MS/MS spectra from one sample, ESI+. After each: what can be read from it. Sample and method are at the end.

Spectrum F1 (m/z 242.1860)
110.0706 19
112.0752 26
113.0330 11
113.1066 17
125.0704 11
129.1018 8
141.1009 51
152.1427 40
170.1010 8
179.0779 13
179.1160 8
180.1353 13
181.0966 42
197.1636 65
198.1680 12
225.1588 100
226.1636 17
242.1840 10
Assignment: Ion C12H24N3O2+, likely [M+H]+ of C12H23N3O2; structure open. It comes off at 2.3 min.
Assigned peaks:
242.1840 precursor
225.1588 C12H21N2O2+
197.1636 C11H21N2O+
152.1427 C10H18N+
141.1009 C7H13N2O+
129.1018 C6H13N2O+
125.0704 C6H9N2O+
113.1066 C6H13N2+
112.0752 C6H10NO+
110.0706 C5H8N3+
Structure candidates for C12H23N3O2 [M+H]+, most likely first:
0.25 3-(4-aminobutyl)-6-(2-methylpropyl)piperazine-2,5-dione, CC(C)CC1NC(=O)C(CCCCN)NC1=O
0.06 3-(4-aminobutyl)-6-[(2S)-butan-2-yl]piperazine-2,5-dione, CCC(C)C1NC(=O)C(CCCCN)NC1=O (in silico)
0.69 something else

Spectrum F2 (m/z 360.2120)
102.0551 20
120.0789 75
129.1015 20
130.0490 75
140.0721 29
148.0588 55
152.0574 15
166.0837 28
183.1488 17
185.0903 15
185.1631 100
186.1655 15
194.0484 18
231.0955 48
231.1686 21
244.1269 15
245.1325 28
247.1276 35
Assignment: Ion C16H30N3O6+, likely [M+H]+ of C16H29N3O6; structure open. It comes off at 2.7 min.
Assigned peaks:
247.1276 C10H19N2O5+
231.1686 C11H23N2O3+
231.0955 C9H15N2O5+
185.1631 C10H21N2O+
185.0903 C8H13N2O3+
183.1488 C10H19N2O+
152.0574 C7H8N2O2+•
148.0588 C5H10NO4+
130.0490 C5H8NO3+
129.1015 C6H13N2O+
102.0551 C4H8NO2+

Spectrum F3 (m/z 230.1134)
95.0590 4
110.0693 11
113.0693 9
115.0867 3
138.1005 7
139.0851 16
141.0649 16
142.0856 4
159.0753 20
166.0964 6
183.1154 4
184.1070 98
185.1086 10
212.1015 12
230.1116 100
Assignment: Ion C9H16N3O4+, likely [M+H]+ of C9H15N3O4; structure open. Class: Carboxylic acids and derivatives. It comes off at 2.4 min.
Assigned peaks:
230.1116 precursor
212.1015 C9H14N3O3+
184.1070 C8H14N3O2+
166.0964 C8H12N3O+
159.0753 C6H11N2O3+
141.0649 C6H9N2O2+
139.0851 C7H11N2O+
95.0590 C5H7N2+

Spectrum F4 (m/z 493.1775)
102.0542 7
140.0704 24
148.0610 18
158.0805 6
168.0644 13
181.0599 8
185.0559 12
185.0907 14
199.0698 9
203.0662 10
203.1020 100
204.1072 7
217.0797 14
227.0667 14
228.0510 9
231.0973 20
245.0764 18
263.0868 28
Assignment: Ion C18H29N4O12+, likely [M+H]+ of C18H28N4O12; structure open. It comes off at 1.4 min.
Assigned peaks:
263.0868 C9H15N2O7+
245.0764 C9H13N2O6+
231.0973 C9H15N2O5+
203.1020 C8H15N2O4+
203.0662 C7H11N2O5+
199.0698 C8H11N2O4+
185.0907 C8H13N2O3+
181.0599 C8H9N2O3+
168.0644 C8H10NO3+
158.0805 C7H12NO3+
140.0704 C7H10NO2+
102.0542 C4H8NO2+
Structure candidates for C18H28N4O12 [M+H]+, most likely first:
0.12 CC(O)C(N)C(=O)NC(CCC(=O)O)C(=O)NC(CC(=O)O)C(=O)NC(CCC(=O)O)C(=O)O (in silico)
0.88 something else

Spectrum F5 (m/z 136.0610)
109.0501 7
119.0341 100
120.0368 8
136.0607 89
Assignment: The ion is C5H6N5+. It comes off at 1.1 min.
Assigned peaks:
136.0607 precursor
119.0341 C5H3N4+
109.0501 C4H5N4+

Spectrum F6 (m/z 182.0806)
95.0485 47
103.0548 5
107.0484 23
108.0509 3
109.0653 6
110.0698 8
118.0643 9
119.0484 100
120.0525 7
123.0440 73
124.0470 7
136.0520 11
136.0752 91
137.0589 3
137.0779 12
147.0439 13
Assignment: Formula C9H11NO3, ion [M+H]+. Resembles Tyrosine (NC(Cc1ccc(O)cc1)C(=O)O) but not peak for peak; possibly an isomer. The spectrum does not separate it from o-Tyrosine (NC(Cc1ccccc1O)C(=O)O). Belongs to Carboxylic acids and derivatives. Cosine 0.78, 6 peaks. It comes off at 1.4 min.
Assigned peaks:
147.0439 C9H7O2+
136.0752 C8H10NO+
123.0440 C7H7O2+
119.0484 C8H7O+
118.0643 C8H8N+
95.0485 C6H7O+

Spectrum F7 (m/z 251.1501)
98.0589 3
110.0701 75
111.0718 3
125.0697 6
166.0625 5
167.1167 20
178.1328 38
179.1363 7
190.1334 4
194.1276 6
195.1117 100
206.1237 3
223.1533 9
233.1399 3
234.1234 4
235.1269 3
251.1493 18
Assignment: The ion is C12H19N4O2+. It comes off at 1.6 min.
Assigned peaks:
251.1493 precursor
234.1234 C12H16N3O2+
195.1117 C10H15N2O2+
194.1276 C10H16N3O+
190.1334 C11H16N3+
178.1328 C10H16N3+
167.1167 C9H15N2O+
125.0697 C6H9N2O+
110.0701 C5H8N3+

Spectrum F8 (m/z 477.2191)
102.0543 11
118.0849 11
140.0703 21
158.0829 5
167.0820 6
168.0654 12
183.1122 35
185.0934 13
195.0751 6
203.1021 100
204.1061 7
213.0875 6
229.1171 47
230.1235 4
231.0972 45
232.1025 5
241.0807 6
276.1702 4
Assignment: Ion C19H33N4O10+, likely [M+H]+ of C19H32N4O10; structure open. Class: Polypeptides. It comes off at 2.6 min.
Assigned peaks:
276.1702 C15H22N3O2+
241.0807 C10H13N2O5+
231.0972 C9H15N2O5+
229.1171 C10H17N2O4+
203.1021 C8H15N2O4+
195.0751 C9H11N2O3+
185.0934 C11H11N3+•
183.1122 C9H15N2O2+
168.0654 C8H10NO3+
140.0703 C7H10NO2+
118.0849 C5H12NO2+
102.0543 C4H8NO2+
Structure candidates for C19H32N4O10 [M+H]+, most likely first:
0.14 CC(C)C(NC(=O)C(CCC(=O)O)NC(=O)C(CCC(=O)O)NC(=O)C(N)C(C)O)C(=O)O (in silico)
0.86 something else

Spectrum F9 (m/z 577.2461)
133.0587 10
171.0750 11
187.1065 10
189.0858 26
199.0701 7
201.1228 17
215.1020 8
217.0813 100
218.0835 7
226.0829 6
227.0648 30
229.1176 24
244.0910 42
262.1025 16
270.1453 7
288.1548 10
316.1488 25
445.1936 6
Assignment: Ion C22H37N6O12+, likely [M+H]+ of C22H36N6O12; structure open. Class: Carboxylic acids and derivatives. It comes off at 1.5 min.
Assigned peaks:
316.1488 C13H22N3O6+
288.1548 C12H22N3O5+
262.1025 C9H16N3O6+
244.0910 C9H14N3O5+
227.0648 C9H11N2O5+
215.1020 C9H15N2O4+
201.1228 C9H17N2O3+
199.0701 C8H11N2O4+
189.0858 C7H13N2O4+
187.1065 C8H15N2O3+
171.0750 C7H11N2O3+

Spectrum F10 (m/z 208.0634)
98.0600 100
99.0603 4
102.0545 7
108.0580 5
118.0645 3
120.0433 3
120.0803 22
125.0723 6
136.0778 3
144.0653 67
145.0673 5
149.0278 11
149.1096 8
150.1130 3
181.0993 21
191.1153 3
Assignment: Ion C7H14NO4S+, likely [M+H]+ of C7H13NO4S; structure open. It comes off at 2.5 min.
Assigned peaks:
144.0653 C6H10NO3+
102.0545 C4H8NO2+
98.0600 C5H8NO+
Structure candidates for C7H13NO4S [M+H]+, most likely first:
0.40 N-Acetylmethionine sulfoxide, CC(=O)NC(CCS(C)=O)C(=O)O
0.60 something else

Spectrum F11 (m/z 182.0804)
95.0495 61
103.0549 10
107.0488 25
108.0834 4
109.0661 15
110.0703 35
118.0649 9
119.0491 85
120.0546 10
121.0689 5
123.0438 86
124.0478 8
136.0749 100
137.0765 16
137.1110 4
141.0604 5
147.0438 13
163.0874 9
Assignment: [M+H]+ of C9H11NO3: Tyrosine, NC(Cc1ccc(O)cc1)C(=O)O. Class: Carboxylic acids and derivatives. It comes off at 1.3 min.
Assigned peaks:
147.0438 C9H7O2+
136.0749 C8H10NO+ tyrosine immonium
123.0438 C7H7O2+
119.0491 C8H7O+
118.0649 C8H8N+
107.0488 C7H7O+ hydroxybenzyl
95.0495 C6H7O+ from *c1ccc(O)cc1
Structure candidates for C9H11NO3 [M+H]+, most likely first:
0.96 Tyrosine, NC(Cc1ccc(O)cc1)C(=O)O
0.04 something else

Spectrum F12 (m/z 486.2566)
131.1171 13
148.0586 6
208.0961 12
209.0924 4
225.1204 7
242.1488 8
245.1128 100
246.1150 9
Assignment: The ion is C21H36N5O8+. It comes off at 2.7 min.
Assigned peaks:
245.1128 C10H17N2O5+
242.1488 C11H20N3O3+
208.0961 C11H14NO3+
131.1171 C6H15N2O+

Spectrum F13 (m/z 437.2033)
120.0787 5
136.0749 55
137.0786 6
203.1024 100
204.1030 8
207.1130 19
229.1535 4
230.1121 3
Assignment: Ion C20H29N4O7+, likely [M+H]+ of C20H28N4O7; structure open. It comes off at 2.6 min.
Assigned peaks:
229.1535 C11H21N2O3+
203.1024 C8H15N2O4+
136.0749 C8H10NO+
Structure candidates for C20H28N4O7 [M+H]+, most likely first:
0.21 CC(N)C(=O)NC(Cc1ccc(O)cc1)C(=O)N1CCCC1C(=O)NC(CO)C(=O)O (in silico)
0.79 something else

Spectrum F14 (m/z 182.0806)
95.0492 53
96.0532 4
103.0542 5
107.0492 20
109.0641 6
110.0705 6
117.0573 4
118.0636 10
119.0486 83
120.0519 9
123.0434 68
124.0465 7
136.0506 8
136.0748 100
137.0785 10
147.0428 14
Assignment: Tentative: Tyrosine (C9H11NO3, [M+H]+), NC(Cc1ccc(O)cc1)C(=O)O, or a close isomer. Could also be o-Tyrosine (NC(Cc1ccccc1O)C(=O)O). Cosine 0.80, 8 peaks. It comes off at 1.4 min.
Assigned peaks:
147.0428 C9H7O2+
136.0748 C8H10NO+
123.0434 C7H7O2+
119.0486 C8H7O+
109.0641 C7H9O+
107.0492 C7H7O+
103.0542 C8H7+
95.0492 C6H7O+

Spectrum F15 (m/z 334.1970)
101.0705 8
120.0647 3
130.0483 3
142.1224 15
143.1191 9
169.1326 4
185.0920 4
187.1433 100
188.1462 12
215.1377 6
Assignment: Ion C14H28N3O6+, likely [M+H]+ of C14H27N3O6; structure open. It comes off at 2.1 min.
Assigned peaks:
215.1377 C10H19N2O3+
187.1433 C9H19N2O2+
169.1326 C9H17N2O+
142.1224 C8H16NO+
101.0705 C4H9N2O+
Structure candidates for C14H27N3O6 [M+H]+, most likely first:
0.10 Leu-Thr-Thr, CC(C)CC(N)C(=O)NC(C(=O)NC(C(=O)O)C(C)O)C(C)O
0.04 Ile-Thr-Thr, CCC(C)C(N)C(=O)NC(C(=O)NC(C(=O)O)C(C)O)C(C)O
0.04 Thr-Ile-Thr, CCC(C)C(NC(=O)C(N)C(C)O)C(=O)NC(C(=O)O)C(C)O
0.82 something else

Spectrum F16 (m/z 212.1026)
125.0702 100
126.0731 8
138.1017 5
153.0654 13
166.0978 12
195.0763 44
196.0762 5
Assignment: Ion C9H14N3O3+, likely [M+H]+ of C9H13N3O3; structure open. Class: Carboxylic acids and derivatives. It comes off at 1.9 min.
Assigned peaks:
195.0763 C9H11N2O3+
153.0654 C7H9N2O2+
138.1017 C7H12N3+
125.0702 C6H9N2O+
Structure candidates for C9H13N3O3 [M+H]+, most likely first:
0.06 NC(=O)CC1NC(=O)C2CCCN2C1=O (in silico)
0.04 2-amino-3-(4,6-dimethyl-2-oxopyrimidin-1-yl)propanoic acid, Cc1cc(C)n(CC(N)C(=O)O)c(=O)n1
0.90 something else

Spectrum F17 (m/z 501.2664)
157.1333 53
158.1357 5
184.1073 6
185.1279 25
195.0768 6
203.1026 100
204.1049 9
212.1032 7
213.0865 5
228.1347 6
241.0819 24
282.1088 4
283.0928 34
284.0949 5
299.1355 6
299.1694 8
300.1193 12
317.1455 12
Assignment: Ion C21H37N6O8+, likely [M+H]+ of C21H36N6O8; structure open. Class: Polypeptides. It comes off at 2.4 min.
Assigned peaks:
300.1193 C14H20O7+•
185.1279 C9H17N2O2+
184.1073 C8H14N3O2+
157.1333 C8H17N2O+
Structure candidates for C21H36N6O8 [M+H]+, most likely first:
0.07 CC(C)CC(NC(=O)C(C)N)C(=O)NC(CC(N)=O)C(=O)N1CCCC1C(=O)NC(CO)C(=O)O (in silico)
0.04 CCC(C)C(NC(=O)C(C)N)C(=O)NC(CC(N)=O)C(=O)N1CCCC1C(=O)NC(CO)C(=O)O (in silico)
0.89 something else

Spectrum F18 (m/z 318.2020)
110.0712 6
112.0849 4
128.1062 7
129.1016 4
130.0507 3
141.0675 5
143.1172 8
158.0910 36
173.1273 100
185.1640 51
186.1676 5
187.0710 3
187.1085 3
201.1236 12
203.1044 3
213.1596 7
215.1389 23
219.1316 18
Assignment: Ion C14H28N3O5+, likely [M+H]+ of C14H27N3O5; structure open. It comes off at 2.2 min.
Assigned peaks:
215.1389 C10H19N2O3+
213.1596 C11H21N2O2+
185.1640 C10H21N2O+
173.1273 C8H17N2O2+
158.0910 C6H12N3O2+
143.1172 C7H15N2O+
129.1016 C6H13N2O+
128.1062 C7H14NO+
110.0712 C5H8N3+

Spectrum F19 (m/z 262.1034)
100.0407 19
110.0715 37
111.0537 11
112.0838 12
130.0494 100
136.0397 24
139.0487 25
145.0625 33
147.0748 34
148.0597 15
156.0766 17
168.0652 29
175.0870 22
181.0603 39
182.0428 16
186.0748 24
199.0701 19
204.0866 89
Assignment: Ion C9H16N3O6+, likely [M+H]+ of C9H15N3O6; structure open. Class: Carboxylic acids and derivatives. It comes off at 1.5 min.
Assigned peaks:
204.0866 C8H14NO5+
199.0701 C8H11N2O4+
186.0748 C8H12NO4+
181.0603 C8H9N2O3+
168.0652 C8H10NO3+
156.0766 C6H10N3O2+
148.0597 C5H10NO4+
147.0748 C5H11N2O3+
145.0625 C8H7N3+•
139.0487 C6H7N2O2+
136.0397 C7H6NO2+
130.0494 C5H8NO3+
110.0715 C5H8N3+

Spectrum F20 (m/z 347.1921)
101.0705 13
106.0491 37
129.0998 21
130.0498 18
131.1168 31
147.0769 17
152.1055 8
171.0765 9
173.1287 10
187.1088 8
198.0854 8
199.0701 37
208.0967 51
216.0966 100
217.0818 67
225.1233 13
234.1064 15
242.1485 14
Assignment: Ion C14H27N4O6+, likely [M+H]+ of C14H26N4O6; structure open. Class: Polypeptides. It comes off at 1.3 min.
Assigned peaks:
242.1485 C11H20N3O3+
234.1064 C8H16N3O5+
225.1233 C11H17N2O3+
217.0818 C8H13N2O5+
216.0966 C8H14N3O4+
208.0967 C11H14NO3+
199.0701 C8H11N2O4+
198.0854 C8H12N3O3+
171.0765 C7H11N2O3+
152.1055 C9H14NO+
131.1168 C6H15N2O+
130.0498 C5H8NO3+
106.0491 C3H8NO3+
101.0705 C4H9N2O+
Structure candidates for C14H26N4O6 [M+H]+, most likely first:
0.09 Ile-Gln-Ser, CCC(C)C(N)C(=O)NC(CCC(N)=O)C(=O)NC(CO)C(=O)O
0.06 Leu-Gln-Ser, CC(C)CC(N)C(=O)NC(CCC(N)=O)C(=O)NC(CO)C(=O)O
0.85 something else

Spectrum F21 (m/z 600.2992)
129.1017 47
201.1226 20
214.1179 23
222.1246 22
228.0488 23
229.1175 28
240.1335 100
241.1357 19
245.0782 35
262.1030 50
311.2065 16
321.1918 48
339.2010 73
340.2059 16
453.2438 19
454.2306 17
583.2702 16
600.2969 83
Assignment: Ion C25H42N7O10+, likely [M+H]+ of C25H41N7O10; structure open. Class: Peptidomimetics. It comes off at 2.2 min.
Assigned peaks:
600.2969 precursor
583.2702 C25H39N6O10+
311.2065 C15H27N4O3+
245.0782 C12H11N3O3+•
240.1335 C11H18N3O3+
229.1175 C10H17N2O4+
228.0488 C9H10NO6+
222.1246 C13H18O3+•
214.1179 C9H16N3O3+
201.1226 C9H17N2O3+
129.1017 C6H13N2O+
Structure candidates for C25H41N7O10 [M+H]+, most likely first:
0.15 CC(C)C(NC(=O)C(CCCCN)NC(=O)C1CCC(=O)N1)C(=O)NC(CC(N)=O)C(=O)NC(CCC(=O)O)C(=O)O (in silico)
0.85 something else

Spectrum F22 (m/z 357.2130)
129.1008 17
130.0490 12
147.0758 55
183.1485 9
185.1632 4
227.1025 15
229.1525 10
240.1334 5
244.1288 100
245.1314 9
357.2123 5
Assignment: Ion C16H29N4O5+, likely [M+H]+ of C16H28N4O5; structure open. It comes off at 2.5 min.
Assigned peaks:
357.2123 precursor
244.1288 C10H18N3O4+
240.1334 C11H18N3O3+
227.1025 C10H15N2O4+
185.1632 C10H21N2O+
183.1485 C10H19N2O+
147.0758 C5H11N2O3+
130.0490 C5H8NO3+
129.1008 C6H13N2O+
Structure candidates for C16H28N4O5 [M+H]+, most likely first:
0.23 Ile-Pro-Gln, CCC(C)C(N)C(=O)N1CCCC1C(=O)NC(CCC(N)=O)C(=O)O
0.11 Leu-Pro-Gln, CC(C)CC(N)C(=O)N1CCCC1C(=O)NC(CCC(N)=O)C(=O)O
0.66 something else

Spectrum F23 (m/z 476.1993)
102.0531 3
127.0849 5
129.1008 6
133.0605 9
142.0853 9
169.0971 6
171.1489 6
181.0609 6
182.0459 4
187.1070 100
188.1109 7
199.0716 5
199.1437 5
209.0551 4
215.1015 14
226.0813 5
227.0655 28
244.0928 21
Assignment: The ion is C18H30N5O10+. Class: Polypeptides. It comes off at 1.7 min.
Assigned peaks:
227.0655 C9H11N2O5+
226.0813 C9H12N3O4+
215.1015 C9H15N2O4+
209.0551 C9H9N2O4+
199.1437 C10H19N2O2+
187.1070 C8H15N2O3+
181.0609 C8H9N2O3+
171.1489 C9H19N2O+
169.0971 C8H13N2O2+
142.0853 C7H12NO2+
133.0605 C4H9N2O3+
129.1008 C6H13N2O+

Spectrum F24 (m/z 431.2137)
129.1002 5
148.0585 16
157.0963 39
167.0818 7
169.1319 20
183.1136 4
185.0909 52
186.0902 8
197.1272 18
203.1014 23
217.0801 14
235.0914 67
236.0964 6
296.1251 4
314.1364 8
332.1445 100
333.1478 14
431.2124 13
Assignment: Ion C18H31N4O8+, likely [M+H]+ of C18H30N4O8; structure open. Class: Polypeptides. It comes off at 1.8 min.
Assigned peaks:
431.2124 precursor
332.1445 C13H22N3O7+
235.0914 C8H15N2O6+
217.0801 C8H13N2O5+
203.1014 C8H15N2O4+
197.1272 C10H17N2O2+
186.0902 C12H12NO+
185.0909 C8H13N2O3+
169.1319 C9H17N2O+
157.0963 C7H13N2O2+
Structure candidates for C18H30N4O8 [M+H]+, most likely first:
0.19 CC(C)C(N)C(=O)N1CCCC1C(=O)NC(CO)C(=O)NC(CCC(=O)O)C(=O)O (in silico)
0.81 something else

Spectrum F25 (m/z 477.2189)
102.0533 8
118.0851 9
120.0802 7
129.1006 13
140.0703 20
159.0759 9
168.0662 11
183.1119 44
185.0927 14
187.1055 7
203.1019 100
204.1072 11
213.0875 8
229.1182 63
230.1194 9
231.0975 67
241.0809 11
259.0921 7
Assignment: Ion C19H33N4O10+, likely [M+H]+ of C19H32N4O10; structure open. Class: Polypeptides. It comes off at 2.6 min.
Assigned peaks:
259.0921 C10H15N2O6+
241.0809 C10H13N2O5+
231.0975 C9H15N2O5+
229.1182 C10H17N2O4+
203.1019 C8H15N2O4+
183.1119 C9H15N2O2+
159.0759 C6H11N2O3+
140.0703 C7H10NO2+
120.0802 C8H10N+
118.0851 C5H12NO2+
Structure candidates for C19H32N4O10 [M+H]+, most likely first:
0.14 CC(C)C(NC(=O)C(CCC(=O)O)NC(=O)C(CCC(=O)O)NC(=O)C(N)C(C)O)C(=O)O (in silico)
0.86 something else

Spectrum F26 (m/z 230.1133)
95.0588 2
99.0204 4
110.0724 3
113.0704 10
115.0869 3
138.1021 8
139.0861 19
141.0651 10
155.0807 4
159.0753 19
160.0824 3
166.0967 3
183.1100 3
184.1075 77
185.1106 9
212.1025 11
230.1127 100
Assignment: Ion C9H16N3O4+, likely [M+H]+ of C9H15N3O4; structure open. Class: Carboxylic acids and derivatives. It comes off at 2.4 min.
Assigned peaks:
230.1127 precursor
212.1025 C9H14N3O3+
184.1075 C8H14N3O2+
166.0967 C8H12N3O+
159.0753 C6H11N2O3+
155.0807 C7H11N2O2+
141.0651 C6H9N2O2+
139.0861 C7H11N2O+
138.1021 C7H12N3+
115.0869 C5H11N2O+
113.0704 C5H9N2O+

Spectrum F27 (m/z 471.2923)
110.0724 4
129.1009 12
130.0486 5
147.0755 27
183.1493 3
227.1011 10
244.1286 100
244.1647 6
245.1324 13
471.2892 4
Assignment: The ion is C21H39N6O6+. It comes off at 1.2 min.
Assigned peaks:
471.2892 precursor
244.1647 C11H22N3O3+
244.1286 C10H18N3O4+
227.1011 C10H15N2O4+
147.0755 C5H11N2O3+
130.0486 C5H8NO3+
129.1009 C6H13N2O+

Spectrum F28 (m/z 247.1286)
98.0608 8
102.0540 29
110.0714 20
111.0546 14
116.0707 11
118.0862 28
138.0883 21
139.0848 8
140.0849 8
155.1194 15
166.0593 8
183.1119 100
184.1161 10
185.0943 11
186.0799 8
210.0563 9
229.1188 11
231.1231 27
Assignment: The ion is C10H19N2O5+. Class: Carboxylic acids and derivatives. It comes off at 1.4 min.
Assigned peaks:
183.1119 C9H15N2O2+
118.0862 C5H12NO2+
116.0707 C5H10NO2+
111.0546 C5H7N2O+
102.0540 C4H8NO2+

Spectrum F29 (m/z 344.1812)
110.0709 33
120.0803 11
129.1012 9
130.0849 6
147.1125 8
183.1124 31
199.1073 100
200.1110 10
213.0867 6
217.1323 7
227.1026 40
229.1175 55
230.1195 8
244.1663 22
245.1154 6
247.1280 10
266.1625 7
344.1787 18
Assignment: Ion C15H26N3O6+, likely [M+H]+ of C15H25N3O6; structure open. Class: Carboxylic acids and derivatives. It comes off at 2.7 min.
Assigned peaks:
344.1787 precursor
247.1280 C10H19N2O5+
229.1175 C10H17N2O4+
227.1026 C10H15N2O4+
217.1323 C13H17N2O+
213.0867 C9H13N2O4+
199.1073 C9H15N2O3+
183.1124 C9H15N2O2+
147.1125 C6H15N2O2+
130.0849 C6H12NO2+
129.1012 C6H13N2O+
120.0803 C8H10N+
110.0709 C5H8N3+

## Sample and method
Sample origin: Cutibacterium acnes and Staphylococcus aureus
Mass spectrometer: maXis
Sample metadata: material: culture supernatant; strain: KPA171202 and JE2; time: day 9; medium: BHI broth, anaerobic; treatment: coculture; extract: methanol-water (4:1)
Dataset: C.acnes and S.aureus BHI coculture
Accession: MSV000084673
